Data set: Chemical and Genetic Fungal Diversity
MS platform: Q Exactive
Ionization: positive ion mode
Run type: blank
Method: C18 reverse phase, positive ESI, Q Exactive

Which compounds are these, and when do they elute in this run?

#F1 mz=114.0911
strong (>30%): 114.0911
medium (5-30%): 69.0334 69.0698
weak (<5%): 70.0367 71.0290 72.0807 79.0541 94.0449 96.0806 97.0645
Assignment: The ion is C6H12NO+. Eluted at 7.5 min.
Peak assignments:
69.0334 C4H5O+ (loss of C2H7N)
69.0698 C5H9+ (loss of CH3NO)
72.0807 C4H10N+ (loss of C2H2O)
79.0541 C6H7+ (loss of H2O + NH3)
96.0806 C6H10N+ (loss of H2O)
97.0645 C6H9O+ (loss of NH3)
114.0911 precursor

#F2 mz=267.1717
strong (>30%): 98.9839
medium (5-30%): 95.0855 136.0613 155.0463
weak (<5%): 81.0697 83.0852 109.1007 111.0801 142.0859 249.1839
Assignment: Likely formula C12H27O4P ([M+H]+, ion C12H28O4P+). Class: Organic phosphoric acids and derivatives. Eluted at 6.5 min.
Chance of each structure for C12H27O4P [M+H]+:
Tributyl phosphate, CCCCOP(=O)(OCCCC)OCCCC, p=0.30
Triisobutyl phosphate, CC(C)COP(=O)(OCC(C)C)OCC(C)C, p=0.05
something else, p=0.65
Peak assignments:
81.0697 C6H9+ (loss of C6H19O4P)
95.0855 C7H11+ (loss of C5H17O4P)
98.9839 H4O4P+ (loss of C12H24)
155.0463 C4H12O4P+ (loss of C8H16)

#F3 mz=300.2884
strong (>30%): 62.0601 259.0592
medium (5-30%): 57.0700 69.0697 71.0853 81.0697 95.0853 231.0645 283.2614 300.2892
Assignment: Lipid: NAE 16:0 (C18H37NO2, [M+H]+). The spectrum gives chain length, not branching or attachment site. Eluted at 7.4 min.
Peak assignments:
57.0700 C4H9+
62.0601 C2H8NO+
69.0697 C5H9+
71.0853 C5H11+
81.0697 C6H9+
95.0853 C7H11+
300.2892 precursor

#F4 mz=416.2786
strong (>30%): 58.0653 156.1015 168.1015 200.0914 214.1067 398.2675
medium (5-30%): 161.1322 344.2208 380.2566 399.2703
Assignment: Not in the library, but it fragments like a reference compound (CCC(C)c1c(O)c(C(=O)C2C3C(C)CC(C)CC3C=CC2C2(C)OC2C)c(O)n1C) offset by -14.0157 = -CH2. Likely C25H37NO4, observed as [M+H]+. Most simply one CH2 fewer (demethylated form or lower homolog), position undetermined. The formula is firmer than the structure. Eluted at 7.5 min.
Peak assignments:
156.1015 C8H14NO2+
161.1322 C12H17+
168.1015 C9H14NO2+
200.0914 C9H14NO4+
214.1067 C10H16NO4+
344.2208 C21H30NO3+ (loss of C4H8O)
380.2566 C25H34NO2+ (loss of 2 H2O)
398.2675 C25H36NO3+ (loss of H2O)

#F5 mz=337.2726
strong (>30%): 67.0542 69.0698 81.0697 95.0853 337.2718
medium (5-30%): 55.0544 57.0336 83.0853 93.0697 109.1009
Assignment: The ion is C21H37O3+. Eluted at 7.6 min.
Peak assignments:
55.0544 C4H7+
57.0336 C3H5O+
67.0542 C5H7+
69.0698 C5H9+
81.0697 C6H9+
83.0853 C6H11+
93.0697 C7H9+
95.0853 C7H11+
109.1009 C8H13+
337.2718 precursor

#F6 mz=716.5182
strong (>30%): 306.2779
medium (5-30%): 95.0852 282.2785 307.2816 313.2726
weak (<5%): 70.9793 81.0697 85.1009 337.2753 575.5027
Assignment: The ion is C39H75NO8P+. Class: Glycerophospholipids. Eluted at 6.2 min.
Peak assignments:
95.0852 C7H11+
282.2785 C18H36NO+
306.2779 C20H36NO+
313.2726 C19H37O3+

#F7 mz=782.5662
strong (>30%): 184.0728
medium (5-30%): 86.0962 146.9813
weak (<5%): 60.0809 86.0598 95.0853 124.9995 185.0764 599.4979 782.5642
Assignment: The ion is C42H82NNaO8P+. Class: Glycerophospholipids. Eluted at 8.4 min.
Peak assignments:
86.0962 C5H12N+
146.9813 C2H5NaO4P+
782.5642 precursor

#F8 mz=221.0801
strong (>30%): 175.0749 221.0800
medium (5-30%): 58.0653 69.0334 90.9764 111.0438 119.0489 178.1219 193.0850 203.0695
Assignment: The ion is C12H13O4+. Eluted at 5.8 min.
Peak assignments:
69.0334 C4H5O+ (loss of C8H8O3)
111.0438 C6H7O2+ (loss of C6H6O2)
119.0489 C8H7O+ (loss of C4H6O3)
175.0749 C11H11O2+ (loss of CH2O2)
193.0850 C11H13O3+ (loss of CO)
203.0695 C12H11O3+ (loss of H2O)
221.0800 precursor

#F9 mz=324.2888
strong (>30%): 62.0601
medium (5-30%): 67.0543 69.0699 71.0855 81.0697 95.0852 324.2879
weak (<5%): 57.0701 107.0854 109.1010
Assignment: [M+H]+ of NAE 18:2, C20H37NO2. Eluted at 6.2 min.
Peak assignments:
57.0701 C4H9+
62.0601 C2H8NO+
67.0543 C5H7+
69.0699 C5H9+
71.0855 C5H11+
81.0697 C6H9+
95.0852 C7H11+
107.0854 C8H11+
109.1010 C8H13+
324.2879 precursor

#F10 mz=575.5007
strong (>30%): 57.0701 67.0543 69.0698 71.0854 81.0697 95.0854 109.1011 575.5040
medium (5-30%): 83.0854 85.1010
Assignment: Likely formula C37H68O5 ([M+H-H2O]+, ion C37H67O4+). Class: Glycerolipids. Eluted at 7.6 min.
Peak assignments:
57.0701 C4H9+
67.0543 C5H7+
69.0698 C5H9+
71.0854 C5H11+
81.0697 C6H9+
83.0854 C6H11+
85.1010 C6H13+
95.0854 C7H11+
109.1011 C8H13+
575.5040 precursor

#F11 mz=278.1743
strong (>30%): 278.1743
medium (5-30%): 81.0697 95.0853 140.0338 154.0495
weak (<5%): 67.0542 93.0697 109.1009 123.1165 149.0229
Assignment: Likely formula C16H23NO3 ([M+H]+, ion C16H24NO3+). Eluted at 7.3 min.
Chance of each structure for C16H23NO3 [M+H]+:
Cordypyridone B, C=CC1(C)CC(C)CC(C)C1c1c(O)ccn(O)c1=O, p=0.18
CC1CC(C)C2c3c(ccn(O)c3=O)OC(C)C2(C)C1, p=0.08
Asperpyridone A, COn1ccc2c(c1=O)C1C(C)CC(C)CC1C(C)O2, p=0.04
Hypocrellutin A, CC1CC(C)C2c3c(ccn(O)c3=O)OC(C)(C1)C2C, p=0.04
Methyl pyridoxatin, C=CC1CC(C)CC(C)C1c1c(O)ccn(OC)c1=O, p=0.03
something else, p=0.63
Peak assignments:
67.0542 C5H7+
81.0697 C6H9+ (loss of C10H15NO3)
93.0697 C7H9+ (loss of C9H15NO3)
95.0853 C7H11+ (loss of C9H13NO3)
109.1009 C8H13+ (loss of C8H11NO3)
123.1165 C9H15+ (loss of C7H9NO3)
140.0338 C6H6NO3+ (loss of C10H18)
149.0229 C8H5O3+ (loss of C8H19N)
154.0495 C7H8NO3+ (loss of C9H16)
278.1743 precursor

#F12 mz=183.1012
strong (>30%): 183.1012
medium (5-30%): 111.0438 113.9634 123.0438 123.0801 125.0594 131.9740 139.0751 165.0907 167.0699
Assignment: The ion is C10H15O3+. Eluted at 5.9 min.
Peak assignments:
111.0438 C6H7O2+ (loss of C4H8O)
123.0438 C7H7O2+ (loss of C3H8O)
123.0801 C8H11O+ (loss of C2H4O2)
125.0594 C7H9O2+ (loss of C3H6O)
139.0751 C8H11O2+ (loss of C2H4O)
165.0907 C10H13O2+ (loss of H2O)
167.0699 C9H11O3+ (loss of CH4)
183.1012 precursor

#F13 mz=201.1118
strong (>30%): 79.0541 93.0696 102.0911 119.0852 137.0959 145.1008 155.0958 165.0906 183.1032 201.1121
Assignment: Likely formula C10H16O4 ([M+H]+, ion C10H17O4+). Eluted at 7.1 min.
Peak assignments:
79.0541 C6H7+ (loss of C4H10O4)
93.0696 C7H9+ (loss of C3H8O4)
119.0852 C9H11+ (loss of CH6O4)
137.0959 C9H13O+ (loss of CH2O2 + H2O)
165.0906 C10H13O2+ (loss of 2 H2O)
201.1121 precursor

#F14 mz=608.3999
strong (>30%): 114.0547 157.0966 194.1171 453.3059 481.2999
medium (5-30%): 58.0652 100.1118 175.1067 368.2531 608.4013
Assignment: Likely formula C31H53N5O7 ([M+H]+, ion C31H54N5O7+). Class: Peptidomimetics. Eluted at 7.7 min.
Chance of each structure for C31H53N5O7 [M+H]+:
CCC(C)C1NC(=O)C2CCCN2C(=O)C(C(C)CC)OC(=O)CCNC(=O)C(C)N(C)C(=O)C(C(C)CC)N(C)C1=O, p=0.07
CCC(C)C1N=C(O)C2CCCN2C(=O)C(CC(C)C)OC(=O)CCN=C(O)C(C)N(C)C(=O)C(C(C)CC)N(C)C1=O, p=0.06
something else, p=0.87
Peak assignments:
58.0652 C3H8N+
100.1118 C6H14N+
114.0547 C5H8NO2+
157.0966 C7H13N2O2+
175.1067 C7H15N2O3+
194.1171 C11H16NO2+
368.2531 C19H34N3O4+
453.3059 C23H41N4O5+ (loss of C8H13NO2)
481.2999 C24H41N4O6+ (loss of C7H13NO)
608.4013 precursor

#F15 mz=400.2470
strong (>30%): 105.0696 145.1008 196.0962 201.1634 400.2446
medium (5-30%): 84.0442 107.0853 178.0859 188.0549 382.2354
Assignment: Level 2: Altersetin | C24H33NO4 | [M+H]+ | CC=CC=CC1C=CC2CC(C)CCC2C1(C)C(O)=C1C(=O)C(C(C)O)N=C1O The isomer CC=CC=CC1C=CC2CC(C)CCC2C1(C)C(=O)c1c(O)[nH]c(C(C)O)c1O fits about as well. Class: Organoheterocyclic compounds / Pyrrolines. Eluted at 5.8 min.
Peak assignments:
84.0442 C4H6NO+
105.0696 C8H9+
107.0853 C8H11+
145.1008 C11H13+
178.0859 C10H12NO2+
196.0962 C10H14NO3+
201.1634 C15H21+ (loss of C9H13NO4)
400.2446 precursor

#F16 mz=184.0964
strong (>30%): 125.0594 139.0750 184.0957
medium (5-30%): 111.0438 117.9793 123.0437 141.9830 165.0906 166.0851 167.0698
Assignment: The ion is C9H14NO3+. Eluted at 8.7 min.
Peak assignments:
111.0438 C6H7O2+ (loss of C3H7NO)
123.0437 C7H7O2+ (loss of C2H7NO)
125.0594 C7H9O2+ (loss of C2H5NO)
139.0750 C8H11O2+ (loss of CH3NO)
166.0851 C9H12NO2+ (loss of H2O)
167.0698 C9H11O3+ (loss of NH3)
184.0957 precursor

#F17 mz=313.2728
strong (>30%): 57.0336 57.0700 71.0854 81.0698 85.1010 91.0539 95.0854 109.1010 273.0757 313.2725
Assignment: The ion is C19H37O3+. Eluted at 7.4 min.
Peak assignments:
57.0336 C3H5O+
57.0700 C4H9+
71.0854 C5H11+
81.0698 C6H9+
85.1010 C6H13+
91.0539 C7H7+
95.0854 C7H11+
109.1010 C8H13+
313.2725 precursor

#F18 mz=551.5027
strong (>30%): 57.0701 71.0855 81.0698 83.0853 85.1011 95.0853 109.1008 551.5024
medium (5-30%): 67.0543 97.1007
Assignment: The ion is C35H67O4+. Class: Glycerolipids. Eluted at 7.9 min.
Peak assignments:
57.0701 C4H9+
67.0543 C5H7+
71.0855 C5H11+
81.0698 C6H9+
83.0853 C6H11+
85.1011 C6H13+
95.0853 C7H11+
97.1007 C7H13+
109.1008 C8H13+
551.5024 precursor

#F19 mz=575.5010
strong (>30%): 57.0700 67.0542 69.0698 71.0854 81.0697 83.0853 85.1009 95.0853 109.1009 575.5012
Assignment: The ion is C37H67O4+. Class: Glycerolipids. Eluted at 9.3 min.
Peak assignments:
57.0700 C4H9+
67.0542 C5H7+
69.0698 C5H9+
71.0854 C5H11+
81.0697 C6H9+
83.0853 C6H11+
85.1009 C6H13+
95.0853 C7H11+
109.1009 C8H13+
575.5012 precursor

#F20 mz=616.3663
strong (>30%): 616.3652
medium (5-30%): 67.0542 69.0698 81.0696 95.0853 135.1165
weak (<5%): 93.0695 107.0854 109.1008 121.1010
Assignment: Likely formula C30H51N5O7 ([M+Na]+, ion C30H51N5NaO7+). Class: Peptidomimetics. This ion alone may not settle the call. Eluted at 9.3 min.
Peak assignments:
67.0542 C5H7+
69.0698 C5H9+
81.0696 C6H9+
93.0695 C7H9+
95.0853 C7H11+
107.0854 C8H11+
109.1008 C8H13+
121.1010 C9H13+
135.1165 C10H15+
616.3652 precursor

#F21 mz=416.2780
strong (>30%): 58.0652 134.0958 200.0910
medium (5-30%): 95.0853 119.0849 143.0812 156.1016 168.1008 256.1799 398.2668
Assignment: Likely formula C25H37NO4 ([M+H]+, ion C25H38NO4+). Eluted at 5.7 min.
Chance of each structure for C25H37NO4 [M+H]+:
CC1CC(C)C2C(C=CC(C3(C)OC3C)C2C(=O)C2=C(O)C(C(C)C)N(C)C2=O)C1, p=0.27
something else, p=0.73
Peak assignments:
58.0652 C3H8N+
95.0853 C7H11+
119.0849 C9H11+
134.0958 C9H12N+
156.1016 C8H14NO2+
168.1008 C9H14NO2+
200.0910 C9H14NO4+
398.2668 C25H36NO3+ (loss of H2O)

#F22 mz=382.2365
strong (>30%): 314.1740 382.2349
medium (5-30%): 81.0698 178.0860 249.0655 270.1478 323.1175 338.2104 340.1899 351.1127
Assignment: The ion is C24H32NO3+. Eluted at 6.1 min.
Peak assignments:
81.0698 C6H9+
178.0860 C10H12NO2+
270.1478 C17H20NO2+ (loss of C7H12O)
314.1740 C19H24NO3+ (loss of C5H8)
338.2104 C22H28NO2+ (loss of C2H4O)
340.1899 C21H26NO3+ (loss of C3H6)
382.2349 precursor

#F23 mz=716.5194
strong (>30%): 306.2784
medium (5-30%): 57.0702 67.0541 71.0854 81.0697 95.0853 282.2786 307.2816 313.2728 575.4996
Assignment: [M+H]+ of PE 34:2, C39H74NO8P. Eluted at 6.8 min.
Peak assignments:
57.0702 C4H9+
67.0541 C5H7+
71.0854 C5H11+
81.0697 C6H9+
95.0853 C7H11+
282.2786 C18H36NO+
306.2784 C20H36NO+
313.2728 C19H37O3+

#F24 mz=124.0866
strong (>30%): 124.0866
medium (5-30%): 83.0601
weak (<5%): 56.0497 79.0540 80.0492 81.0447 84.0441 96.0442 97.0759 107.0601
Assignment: The ion is C6H10N3+. Class: Diazines. Eluted at 9.3 min.
Peak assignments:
56.0497 C3H6N+ (loss of C3H4N2)
80.0492 C5H6N+ (loss of CH4N2)
81.0447 C4H5N2+ (loss of C2H5N)
83.0601 C4H7N2+ (loss of C2H3N)
97.0759 C5H9N2+ (loss of HCN)
107.0601 C6H7N2+ (loss of NH3)
124.0866 precursor

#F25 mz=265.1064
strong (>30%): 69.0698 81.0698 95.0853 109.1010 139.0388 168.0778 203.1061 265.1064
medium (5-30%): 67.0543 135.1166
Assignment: The ion is C14H17O5+. Eluted at 6.2 min.
Peak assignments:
67.0543 C5H7+ (loss of C9H10O5)
69.0698 C5H9+ (loss of C9H8O5)
81.0698 C6H9+ (loss of C8H8O5)
95.0853 C7H11+ (loss of C7H6O5)
109.1010 C8H13+ (loss of C6H4O5)
135.1166 C10H15+ (loss of C4H2O5)
139.0388 C7H7O3+ (loss of C7H10O2)
168.0778 C9H12O3+•
203.1061 C13H15O2+ (loss of CH2O3)
265.1064 precursor
